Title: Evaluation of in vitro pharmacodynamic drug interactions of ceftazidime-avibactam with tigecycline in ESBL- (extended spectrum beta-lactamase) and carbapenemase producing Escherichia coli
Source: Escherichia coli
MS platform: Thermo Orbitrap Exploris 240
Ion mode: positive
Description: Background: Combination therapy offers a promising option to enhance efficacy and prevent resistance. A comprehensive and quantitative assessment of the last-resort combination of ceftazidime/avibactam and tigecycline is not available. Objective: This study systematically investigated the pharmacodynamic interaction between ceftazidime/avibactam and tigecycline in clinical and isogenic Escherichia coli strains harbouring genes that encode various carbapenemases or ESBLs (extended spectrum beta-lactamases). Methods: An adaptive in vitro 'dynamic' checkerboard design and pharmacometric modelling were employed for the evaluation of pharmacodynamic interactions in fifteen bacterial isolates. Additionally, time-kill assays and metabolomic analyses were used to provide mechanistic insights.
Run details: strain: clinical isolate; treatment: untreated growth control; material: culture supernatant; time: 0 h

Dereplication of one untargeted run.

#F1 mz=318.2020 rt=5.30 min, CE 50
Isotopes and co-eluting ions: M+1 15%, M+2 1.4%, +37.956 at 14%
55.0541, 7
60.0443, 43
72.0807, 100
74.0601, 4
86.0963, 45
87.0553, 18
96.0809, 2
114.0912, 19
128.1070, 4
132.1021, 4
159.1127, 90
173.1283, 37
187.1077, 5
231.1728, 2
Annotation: C14H28N3O5+; most likely C14H27N3O5 as [M+H]+. No structure assigned. Likely class: Carboxylic acids and derivatives. Confidence 1.00.
Peak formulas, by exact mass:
55.0541 = C4H7+
60.0443 = C2H6NO+
72.0807 = C4H10N+
86.0963 = C5H12N+
87.0553 = C3H7N2O+
114.0912 = C6H12NO+
128.1070 = C7H14NO+
159.1127 = C7H15N2O2+
173.1283 = C8H17N2O2+
187.1077 = C8H15N2O3+
Structure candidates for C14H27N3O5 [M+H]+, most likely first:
Ser-Val-Leu, CC(C)CC(NC(=O)C(NC(=O)C(N)CO)C(C)C)C(=O)O (0.12)
Ser-Leu-Val, CC(C)CC(NC(=O)C(N)CO)C(=O)NC(C(=O)O)C(C)C (0.06)
Ser-Val-Ile, CCC(C)C(NC(=O)C(NC(=O)C(N)CO)C(C)C)C(=O)O (0.04)
other (0.78)

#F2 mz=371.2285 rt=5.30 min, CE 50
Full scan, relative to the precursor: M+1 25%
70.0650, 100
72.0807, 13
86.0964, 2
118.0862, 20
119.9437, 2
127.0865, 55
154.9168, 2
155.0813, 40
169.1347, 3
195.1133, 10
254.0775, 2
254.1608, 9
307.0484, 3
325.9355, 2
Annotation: C17H31N4O5+; most likely C17H30N4O5 as [M+H]+. No structure assigned. Likely class: Polypeptides. Confidence 0.98.
Peak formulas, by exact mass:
70.0650 = C4H8N+
72.0807 = C4H10N+
118.0862 = C5H12NO2+
127.0865 = C6H11N2O+
155.0813 = C7H11N2O2+
195.1133 = C10H15N2O2+
Structure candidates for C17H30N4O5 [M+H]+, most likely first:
CC(C)C(NC(=O)C(NC(=O)C1CCCN1C(=O)CN)C(C)C)C(=O)O (in silico) (0.22)
other (0.78)

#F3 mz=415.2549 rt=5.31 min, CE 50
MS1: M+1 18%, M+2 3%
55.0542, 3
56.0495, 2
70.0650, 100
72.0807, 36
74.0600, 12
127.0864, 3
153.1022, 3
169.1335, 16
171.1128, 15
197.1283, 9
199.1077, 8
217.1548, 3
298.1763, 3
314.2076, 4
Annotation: C19H35N4O6+; most likely C19H34N4O6 as [M+H]+. No structure assigned. Likely class: Polypeptides. Confidence 1.00.
Peak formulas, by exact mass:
70.0650 = C4H8N+
72.0807 = C4H10N+
74.0600 = C3H8NO+
169.1335 = C9H17N2O+
171.1128 = C8H15N2O2+
197.1283 = C10H17N2O2+
199.1077 = C9H15N2O3+
314.2076 = C15H28N3O4+
Structure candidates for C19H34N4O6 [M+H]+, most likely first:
CC(C)C(NC(=O)C(NC(=O)C1CCCN1C(=O)C(N)C(C)O)C(C)C)C(=O)O (in silico) (0.21)
other (0.79)

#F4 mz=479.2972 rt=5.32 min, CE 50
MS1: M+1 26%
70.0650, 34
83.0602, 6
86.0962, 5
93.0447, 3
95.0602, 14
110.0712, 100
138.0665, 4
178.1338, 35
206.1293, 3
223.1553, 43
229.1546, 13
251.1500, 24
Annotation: Ion formula C23H39N6O5+; adduct and structure open. Likely class: Polypeptides. Confidence 1.00.
Peak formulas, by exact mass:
70.0650 = C4H8N+
83.0602 = C4H7N2+
86.0962 = C5H12N+
95.0602 = C5H7N2+
110.0712 = C5H8N3+
178.1338 = C10H16N3+
223.1553 = C11H19N4O+
229.1546 = C11H21N2O3+
251.1500 = C12H19N4O2+

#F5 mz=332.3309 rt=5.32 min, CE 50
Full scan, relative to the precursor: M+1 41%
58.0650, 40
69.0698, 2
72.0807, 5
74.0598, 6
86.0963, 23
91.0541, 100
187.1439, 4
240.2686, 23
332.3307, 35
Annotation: Ion formula C23H42N+; adduct and structure open. Likely class: Benzene and substituted derivatives. Confidence 1.00.
Peak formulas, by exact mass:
58.0650 = C3H8N+
72.0807 = C4H10N+
86.0963 = C5H12N+
91.0541 = C7H7+
240.2686 = C16H34N+ (C7H8 lost)
332.3307 = precursor

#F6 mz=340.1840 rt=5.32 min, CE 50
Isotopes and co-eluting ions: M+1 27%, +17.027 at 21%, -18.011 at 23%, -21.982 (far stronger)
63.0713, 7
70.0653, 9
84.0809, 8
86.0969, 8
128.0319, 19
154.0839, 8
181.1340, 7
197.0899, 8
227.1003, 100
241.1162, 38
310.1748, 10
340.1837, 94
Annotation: C14H27N3NaO5+; most likely C14H27N3O5 as [M+Na]+. No structure assigned. Confidence 0.97.
Peak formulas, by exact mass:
70.0653 = C4H8N+
84.0809 = C5H10N+
86.0969 = C5H12N+
128.0319 = C3H7NNaO3+
154.0839 = C6H13NNaO2+
181.1340 = C10H17N2O+
197.0899 = C7H14N2NaO3+
227.1003 = C8H16N2NaO4+
241.1162 = C9H18N2NaO4+ (C5H9NO lost)
340.1837 = precursor
Structure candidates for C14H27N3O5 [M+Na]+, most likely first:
Val-Ser-Leu, CC(C)CC(NC(=O)C(CO)NC(=O)C(N)C(C)C)C(=O)O (0.13)
Val-Ser-Ile, CCC(C)C(NC(=O)C(CO)NC(=O)C(N)C(C)C)C(=O)O (0.05)
Ser-Val-Leu, CC(C)CC(NC(=O)C(NC(=O)C(N)CO)C(C)C)C(=O)O (0.04)
other (0.78)

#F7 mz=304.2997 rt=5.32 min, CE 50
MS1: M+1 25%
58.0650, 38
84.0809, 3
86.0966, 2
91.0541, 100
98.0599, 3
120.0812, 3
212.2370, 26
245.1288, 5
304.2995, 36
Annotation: Ion formula C21H38N+; adduct and structure open. Likely class: Benzene and substituted derivatives. Confidence 1.00.
Peak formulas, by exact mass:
58.0650 = C3H8N+
91.0541 = C7H7+
212.2370 = C14H30N+ (C7H8 lost)
304.2995 = precursor

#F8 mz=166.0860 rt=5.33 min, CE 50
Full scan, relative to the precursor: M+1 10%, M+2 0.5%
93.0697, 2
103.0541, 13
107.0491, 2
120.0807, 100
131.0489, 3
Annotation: [M+H]+ of Phenylalanine (C9H11NO2); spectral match. NC(Cc1ccccc1)C(=O)O. Compound class: Organic acids and derivatives / Carboxylic acids and derivatives.
Peak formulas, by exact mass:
93.0697 = C7H9+ (C2H3NO2 lost)
103.0541 = C8H7+ (CH5NO2 lost)
107.0491 = C7H7O+ (C2H5NO lost)
120.0807 = C8H10N+ (CH2O2 lost)
131.0489 = C9H7O+ (H2O + NH3 lost)

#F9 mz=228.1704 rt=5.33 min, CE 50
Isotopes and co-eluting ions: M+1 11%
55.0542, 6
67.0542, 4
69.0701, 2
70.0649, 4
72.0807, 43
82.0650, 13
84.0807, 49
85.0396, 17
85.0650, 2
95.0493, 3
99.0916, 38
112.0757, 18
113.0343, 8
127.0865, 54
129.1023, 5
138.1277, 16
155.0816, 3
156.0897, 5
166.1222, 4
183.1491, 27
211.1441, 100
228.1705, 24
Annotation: Ion formula C11H22N3O2+; adduct and structure open. Likely class: Carboxylic acids and derivatives. Confidence 0.97.
Peak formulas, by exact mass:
55.0542 = C4H7+
72.0807 = C4H10N+
82.0650 = C5H8N+
84.0807 = C5H10N+
85.0396 = C3H5N2O+
99.0916 = C5H11N2+
112.0757 = C6H10NO+
113.0343 = C4H5N2O2+
127.0865 = C6H11N2O+
129.1023 = C6H13N2O+ (C5H9NO lost)
138.1277 = C9H16N+ (C2H6N2O2 lost)
183.1491 = C10H19N2O+ (CH3NO lost)
211.1441 = C11H19N2O2+ (NH3 lost)
228.1705 = precursor

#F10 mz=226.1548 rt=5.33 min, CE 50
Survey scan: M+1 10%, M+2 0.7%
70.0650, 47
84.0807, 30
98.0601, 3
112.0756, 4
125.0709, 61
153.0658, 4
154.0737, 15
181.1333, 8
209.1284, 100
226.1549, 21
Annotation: Ion formula C11H20N3O2+; adduct and structure open. Likely class: Carboxylic acids and derivatives. Confidence 0.99.
Peak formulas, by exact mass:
70.0650 = C4H8N+
84.0807 = C5H10N+
112.0756 = C6H10NO+
125.0709 = C6H9N2O+
154.0737 = C7H10N2O2+•
181.1333 = C10H17N2O+ (CH3NO lost)
209.1284 = C11H17N2O2+ (NH3 lost)
226.1549 = precursor

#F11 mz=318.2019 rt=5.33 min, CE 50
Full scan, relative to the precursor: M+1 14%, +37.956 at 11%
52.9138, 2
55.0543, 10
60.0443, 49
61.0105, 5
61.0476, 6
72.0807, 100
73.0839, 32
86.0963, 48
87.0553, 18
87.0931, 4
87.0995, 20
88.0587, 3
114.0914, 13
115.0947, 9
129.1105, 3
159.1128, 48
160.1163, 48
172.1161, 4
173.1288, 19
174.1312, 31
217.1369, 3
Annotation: C14H28N3O5+; most likely C14H27N3O5 as [M+H]+. No structure assigned. Likely class: Carboxylic acids and derivatives. Confidence 1.00.
Peak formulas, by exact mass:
55.0543 = C4H7+
60.0443 = C2H6NO+
72.0807 = C4H10N+
86.0963 = C5H12N+
87.0553 = C3H7N2O+
114.0914 = C6H12NO+
159.1128 = C7H15N2O2+
173.1288 = C8H17N2O2+

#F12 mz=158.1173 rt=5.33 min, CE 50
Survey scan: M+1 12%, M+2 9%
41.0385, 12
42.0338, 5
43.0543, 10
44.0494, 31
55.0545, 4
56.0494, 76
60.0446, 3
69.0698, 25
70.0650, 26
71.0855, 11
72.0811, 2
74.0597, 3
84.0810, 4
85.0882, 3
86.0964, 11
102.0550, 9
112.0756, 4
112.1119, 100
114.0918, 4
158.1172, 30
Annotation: C8H16NO2+; most likely C8H15NO2 as [M+H]+. No structure assigned. Likely class: Carboxylic acids and derivatives. Confidence 0.84.
Peak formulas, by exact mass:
41.0385 = C3H5+
42.0338 = C2H4N+
43.0543 = C3H7+
44.0494 = C2H6N+
55.0545 = C4H7+
56.0494 = C3H6N+
69.0698 = C5H9+ (C3H7NO2 lost)
70.0650 = C4H8N+ (C4H8O2 lost)
71.0855 = C5H11+ (C3H5NO2 lost)
86.0964 = C5H12N+ (C3H4O2 lost)
102.0550 = C4H8NO2+ (C4H8 lost)
112.1119 = C7H14N+ (CH2O2 lost)
158.1172 = precursor
Structure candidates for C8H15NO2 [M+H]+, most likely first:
2-(ethenylamino)-4-methylpentanoic acid, C=CNC(CC(C)C)C(=O)O (0.15)
2-methyl-4-(2-methylpropyl)-1,3-oxazolidin-5-one, CC(C)CC1NC(C)OC1=O (0.09)
2-(pentylideneamino)propanoic acid, CCCCC=NC(C)C(=O)O (0.06)
C=CNC(C(=O)O)C(C)CC (in silico) (0.05)
other (0.65)

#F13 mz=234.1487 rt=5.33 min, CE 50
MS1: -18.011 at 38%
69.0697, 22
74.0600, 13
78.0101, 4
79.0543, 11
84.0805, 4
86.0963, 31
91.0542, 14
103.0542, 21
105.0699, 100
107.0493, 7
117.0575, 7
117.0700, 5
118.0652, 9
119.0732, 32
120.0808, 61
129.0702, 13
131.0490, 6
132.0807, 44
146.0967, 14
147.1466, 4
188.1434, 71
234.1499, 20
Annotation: Ion formula C14H20NO2+; adduct and structure open. Confidence 1.00.
Peak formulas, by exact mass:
69.0697 = C5H9+
74.0600 = C3H8NO+
79.0543 = C6H7+
84.0805 = C5H10N+
86.0963 = C5H12N+
91.0542 = C7H7+
103.0542 = C8H7+
105.0699 = C8H9+
107.0493 = C7H7O+
117.0700 = C9H9+
118.0652 = C8H8N+
119.0732 = C8H9N+•
120.0808 = C8H10N+
129.0702 = C10H9+
131.0490 = C9H7O+
132.0807 = C9H10N+
146.0967 = C10H12N+ (C4H8O2 lost)
188.1434 = C13H18N+ (CH2O2 lost)
234.1499 = precursor

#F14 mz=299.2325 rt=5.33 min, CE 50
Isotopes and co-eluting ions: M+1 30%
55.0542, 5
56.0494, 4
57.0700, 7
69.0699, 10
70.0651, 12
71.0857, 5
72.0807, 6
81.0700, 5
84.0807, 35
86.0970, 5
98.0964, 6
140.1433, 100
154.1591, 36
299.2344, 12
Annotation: C16H31N2O3+; most likely C16H30N2O3 as [M+H]+. No structure assigned. Likely class: Carboxylic acids and derivatives. Confidence 0.94.
Peak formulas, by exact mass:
55.0542 = C4H7+
56.0494 = C3H6N+
57.0700 = C4H9+
69.0699 = C5H9+
70.0651 = C4H8N+
71.0857 = C5H11+
72.0807 = C4H10N+
81.0700 = C6H9+
84.0807 = C5H10N+
86.0970 = C5H12N+
98.0964 = C6H12N+
140.1433 = C9H18N+
154.1591 = C10H20N+
299.2344 = precursor
Structure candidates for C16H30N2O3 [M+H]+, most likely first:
CC(C)CC(NC(=O)C(C(C)C)N1CCCCC1)C(=O)O (0.07)
CCC(C)C(NC(=O)C(C(C)C)N1CCCCC1)C(=O)O (in silico) (0.07)
other (0.86)

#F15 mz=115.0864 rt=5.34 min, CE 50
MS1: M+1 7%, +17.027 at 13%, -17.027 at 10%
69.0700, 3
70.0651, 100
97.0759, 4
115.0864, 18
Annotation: Ion formula C5H11N2O+; adduct and structure open. Likely class: Carboxylic acids and derivatives. May be an in-source fragment. Confidence 1.00.
Peak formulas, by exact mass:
70.0651 = C4H8N+ (CH3NO lost)
97.0759 = C5H9N2+ (H2O lost)
115.0864 = precursor

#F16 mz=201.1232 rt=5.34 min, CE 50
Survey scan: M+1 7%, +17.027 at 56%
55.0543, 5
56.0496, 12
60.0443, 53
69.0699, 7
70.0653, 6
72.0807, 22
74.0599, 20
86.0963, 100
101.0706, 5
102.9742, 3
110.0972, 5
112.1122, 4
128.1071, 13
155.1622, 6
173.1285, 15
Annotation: Ion formula C9H17N2O3+; adduct and structure open. Likely class: Carboxylic acids and derivatives. Confidence 1.00.
Peak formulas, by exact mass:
55.0543 = C4H7+
56.0496 = C3H6N+
60.0443 = C2H6NO+
69.0699 = C5H9+
70.0653 = C4H8N+
72.0807 = C4H10N+
74.0599 = C3H8NO+
86.0963 = C5H12N+
101.0706 = C4H9N2O+
110.0972 = C7H12N+ (C2H5NO3 lost)
112.1122 = C7H14N+ (C2H3NO3 lost)
128.1071 = C7H14NO+ (C2H3NO2 lost)
173.1285 = C8H17N2O2+ (CO lost)

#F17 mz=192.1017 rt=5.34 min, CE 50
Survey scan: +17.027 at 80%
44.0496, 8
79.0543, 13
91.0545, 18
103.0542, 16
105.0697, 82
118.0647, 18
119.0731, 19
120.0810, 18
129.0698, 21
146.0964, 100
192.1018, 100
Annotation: Ion formula C11H14NO2+; adduct and structure open. Confidence 1.00.
Peak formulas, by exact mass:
44.0496 = C2H6N+
79.0543 = C6H7+
91.0545 = C7H7+
103.0542 = C8H7+ (C3H7NO2 lost)
105.0697 = C8H9+ (C3H5NO2 lost)
118.0647 = C8H8N+ (C3H6O2 lost)
119.0731 = C8H9N+•
120.0810 = C8H10N+ (C3H4O2 lost)
129.0698 = C10H9+ (CH5NO2 lost)
146.0964 = C10H12N+ (CH2O2 lost)
192.1018 = precursor

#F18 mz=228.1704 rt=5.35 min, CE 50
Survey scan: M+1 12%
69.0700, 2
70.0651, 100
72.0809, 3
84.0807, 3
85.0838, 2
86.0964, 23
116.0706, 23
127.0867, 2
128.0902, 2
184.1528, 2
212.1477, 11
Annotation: Ion formula C11H22N3O2+; adduct and structure open. Confidence 0.95.
Peak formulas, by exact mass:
70.0651 = C4H8N+
86.0964 = C5H12N+
116.0706 = C5H10NO2+

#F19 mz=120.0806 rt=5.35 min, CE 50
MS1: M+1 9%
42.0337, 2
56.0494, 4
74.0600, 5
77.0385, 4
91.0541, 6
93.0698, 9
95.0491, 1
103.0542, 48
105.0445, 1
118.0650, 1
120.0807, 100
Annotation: Ion formula C8H10N+; adduct and structure open. May be an in-source fragment. Confidence 1.00.
Peak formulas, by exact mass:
56.0494 = C3H6N+ (C5H4 lost)
77.0385 = C6H5+ (C2H5N lost)
91.0541 = C7H7+ (CH3N lost)
93.0698 = C7H9+ (HCN lost)
103.0542 = C8H7+ (NH3 lost)
120.0807 = precursor

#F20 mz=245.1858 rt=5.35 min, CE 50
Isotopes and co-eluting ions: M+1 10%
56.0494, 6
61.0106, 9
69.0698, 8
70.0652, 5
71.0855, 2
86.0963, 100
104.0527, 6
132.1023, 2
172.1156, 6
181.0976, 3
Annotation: C12H25N2O3+; most likely C12H24N2O3 as [M+H]+. No structure assigned. Likely class: Carboxylic acids and derivatives. Confidence 0.99.
Peak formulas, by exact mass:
56.0494 = C3H6N+
69.0698 = C5H9+
70.0652 = C4H8N+
86.0963 = C5H12N+

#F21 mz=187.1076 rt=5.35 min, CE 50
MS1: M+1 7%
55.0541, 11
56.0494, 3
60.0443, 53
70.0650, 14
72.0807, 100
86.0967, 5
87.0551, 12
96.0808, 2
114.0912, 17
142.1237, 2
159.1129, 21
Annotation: Ion formula C8H15N2O3+; adduct and structure open. Likely class: Carboxylic acids and derivatives. May be an in-source fragment. Confidence 1.00.
Peak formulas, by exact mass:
55.0541 = C4H7+
60.0443 = C2H6NO+
70.0650 = C4H8N+
72.0807 = C4H10N+
86.0967 = C5H12N+
87.0551 = C3H7N2O+
114.0912 = C6H12NO+ (C2H3NO2 lost)
159.1129 = C7H15N2O2+ (CO lost)

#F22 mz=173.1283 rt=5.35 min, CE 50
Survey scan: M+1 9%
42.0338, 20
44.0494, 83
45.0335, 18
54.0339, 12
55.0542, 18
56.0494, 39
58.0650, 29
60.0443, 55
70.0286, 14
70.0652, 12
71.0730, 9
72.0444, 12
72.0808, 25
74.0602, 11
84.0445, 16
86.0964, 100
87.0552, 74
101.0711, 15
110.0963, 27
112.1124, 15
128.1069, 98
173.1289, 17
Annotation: Ion formula C8H17N2O2+; adduct and structure open. Confidence 0.95.
Peak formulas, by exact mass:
42.0338 = C2H4N+
44.0494 = C2H6N+
45.0335 = C2H5O+
54.0339 = C3H4N+
55.0542 = C4H7+
56.0494 = C3H6N+
58.0650 = C3H8N+
60.0443 = C2H6NO+
70.0286 = C3H4NO+
70.0652 = C4H8N+
72.0444 = C3H6NO+
72.0808 = C4H10N+
74.0602 = C3H8NO+ (C5H9NO lost)
84.0445 = C4H6NO+ (C4H11NO lost)
86.0964 = C5H12N+ (C3H5NO2 lost)
87.0552 = C3H7N2O+ (C5H10O lost)
101.0711 = C4H9N2O+ (C4H8O lost)
110.0963 = C7H12N+ (CH5NO2 lost)
112.1124 = C7H14N+ (CH3NO2 lost)
128.1069 = C7H14NO+ (CH3NO lost)
173.1289 = precursor

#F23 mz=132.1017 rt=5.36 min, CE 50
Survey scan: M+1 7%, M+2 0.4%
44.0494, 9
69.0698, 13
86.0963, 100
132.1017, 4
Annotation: Ion formula C6H14NO2+; adduct and structure open. Likely class: Carboxylic acids and derivatives. May be an in-source fragment. Confidence 1.00.
Peak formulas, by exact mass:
44.0494 = C2H6N+ (C4H8O2 lost)
69.0698 = C5H9+ (CH5NO2 lost)
86.0963 = C5H12N+ (CH2O2 lost)
132.1017 = precursor

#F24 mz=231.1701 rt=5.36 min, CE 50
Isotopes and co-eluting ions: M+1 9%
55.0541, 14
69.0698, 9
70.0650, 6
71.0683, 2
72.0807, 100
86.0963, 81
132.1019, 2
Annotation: ValylIsoleucine, C11H22N2O3, [M+H]+, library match (level 2). SMILES CCC(C)C(NC(=O)C(N)C(C)C)C(=O)O No standard was run, so an isomer is possible. Class: Organic acids and derivatives / Carboxylic acids and derivatives.
Peak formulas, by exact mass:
55.0541 = C4H7+
70.0650 = C4H8N+
72.0807 = C4H10N+
86.0963 = C5H12N+
132.1019 = C6H14NO2+ (C5H9NO lost)

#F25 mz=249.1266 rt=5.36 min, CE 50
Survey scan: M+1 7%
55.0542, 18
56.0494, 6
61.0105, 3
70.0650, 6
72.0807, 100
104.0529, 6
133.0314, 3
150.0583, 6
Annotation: Level 2: C10H20N2O3S | [M+H]+ | O=C(NC(CCSC)C(=O)O)C(N)C(C)C. Compound class: Organic acids and derivatives / Carboxylic acids and derivatives.
Peak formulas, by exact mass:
55.0542 = C4H7+
56.0494 = C3H6N+
70.0650 = C4H8N+
72.0807 = C4H10N+ valine immonium
104.0529 = C4H10NS+
133.0314 = C5H9O2S+
150.0583 = C5H12NO2S+ (C5H9NO lost)
